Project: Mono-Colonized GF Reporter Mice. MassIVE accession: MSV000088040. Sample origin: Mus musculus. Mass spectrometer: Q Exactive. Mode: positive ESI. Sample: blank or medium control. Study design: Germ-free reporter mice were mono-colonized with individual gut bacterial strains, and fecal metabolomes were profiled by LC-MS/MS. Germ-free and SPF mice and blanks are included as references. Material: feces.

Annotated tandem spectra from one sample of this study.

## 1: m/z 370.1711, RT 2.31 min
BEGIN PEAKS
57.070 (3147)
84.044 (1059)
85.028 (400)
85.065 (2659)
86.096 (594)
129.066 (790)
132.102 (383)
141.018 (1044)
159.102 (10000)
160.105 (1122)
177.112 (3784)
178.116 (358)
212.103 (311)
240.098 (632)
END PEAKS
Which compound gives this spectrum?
C14H28NO10+; most likely C14H24O10 as [M+NH4]+. No structure assigned.
Fragment ions: 57.070: C4H9+ | 85.028: C4H5O2+ | 85.065: C5H9O+ | 141.018: C6H5O4+ | 159.102: C8H15O3+ | 177.112: C8H17O4+ loss of C6H11NO6

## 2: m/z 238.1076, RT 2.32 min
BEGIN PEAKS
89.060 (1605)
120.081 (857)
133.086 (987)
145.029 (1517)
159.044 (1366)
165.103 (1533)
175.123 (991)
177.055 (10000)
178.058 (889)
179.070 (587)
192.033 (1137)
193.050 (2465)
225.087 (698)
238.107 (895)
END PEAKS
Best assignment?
The ion is C12H16NO4+. Class: Cinnamic acids and derivatives.
Fragment ions: 89.060: C4H9O2+ loss of C8H7NO2 | 120.081: C8H10N+ loss of C4H6O4 | 133.086: C6H13O3+ loss of C6H3NO | 145.029: C9H5O2+ loss of C3H11NO2 | 159.044: C10H7O2+ loss of C2H9NO2 | 177.055: C10H9O3+ loss of C2H7NO | 179.070: C10H11O3+ loss of C2H5NO | 193.050: C10H9O4+ loss of C2H7N | 238.107: C12H16NO4+ (precursor)

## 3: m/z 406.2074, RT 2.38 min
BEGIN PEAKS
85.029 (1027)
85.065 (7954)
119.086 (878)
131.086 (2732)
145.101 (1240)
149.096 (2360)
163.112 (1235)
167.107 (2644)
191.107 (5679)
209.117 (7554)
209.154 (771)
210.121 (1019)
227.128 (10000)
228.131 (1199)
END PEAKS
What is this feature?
Level 2: 12:4+3O fatty acyl hexoside | C18H28O9 | [M+NH4]+ | O=C(O)CC1CCC(=O)C1CC=CCCOC1OC(CO)C(O)C(O)C1O Isomers are not excluded. (Fatty Acyls).
Fragment ions: 85.029: C4H5O2+ | 85.065: C5H9O+ | 119.086: C9H11+ | 131.086: C10H11+ | 145.101: C11H13+ | 149.096: C10H13O+ | 163.112: C11H15O+ | 167.107: C10H15O2+ | 191.107: C12H15O2+ | 209.117: C12H17O3+ loss of C6H15NO6 | 227.128: C12H19O4+ loss of C6H13NO5

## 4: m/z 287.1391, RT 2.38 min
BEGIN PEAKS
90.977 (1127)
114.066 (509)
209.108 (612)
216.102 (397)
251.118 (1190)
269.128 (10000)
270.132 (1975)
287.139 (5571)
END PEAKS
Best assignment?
C16H19N2O3+; most likely C16H18N2O3 as [M+H]+. No structure assigned. Class: Harmala alkaloids.
Fragment ions: 209.108: C14H13N2+ loss of C2H6O3 | 251.118: C16H15N2O+ loss of 2 H2O | 269.128: C16H17N2O2+ loss of H2O | 287.139: C16H19N2O3+ (precursor)
Ranked candidates for C16H18N2O3 [M+H]+: OCC(O)C(O)CCc1nccc2c1[nH]c1ccccc12 (in silico) (11%) | other (89%)

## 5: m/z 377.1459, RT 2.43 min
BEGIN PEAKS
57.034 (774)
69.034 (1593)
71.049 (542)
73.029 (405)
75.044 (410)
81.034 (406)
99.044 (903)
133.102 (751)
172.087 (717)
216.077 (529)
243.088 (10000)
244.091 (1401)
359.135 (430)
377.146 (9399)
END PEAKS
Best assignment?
Level 2: Riboflavin | C17H20N4O6 | [M+H]+ | Cc1cc2nc3c(=O)[nH]c(=O)nc-3n(CC(O)C(O)C(O)CO)c2cc1C. Class: Organoheterocyclic compounds / Pteridines and derivatives.
Fragment ions: 57.034: C3H5O+ | 69.034: C4H5O+ | 71.049: C4H7O+ | 73.029: C3H5O2+ | 75.044: C3H7O2+ | 81.034: C5H5O+ | 99.044: C5H7O2+ | 172.087: C10H10N3+ | 216.077: C11H10N3O2+ loss of C6H11NO4 | 243.088: C12H11N4O2+ (*n1c2nc(=O)[nH]c(=O)c-2nc2cc(C)c(C)cc21) | 359.135: C17H19N4O5+ loss of H2O | 377.146: C17H21N4O6+ (precursor)
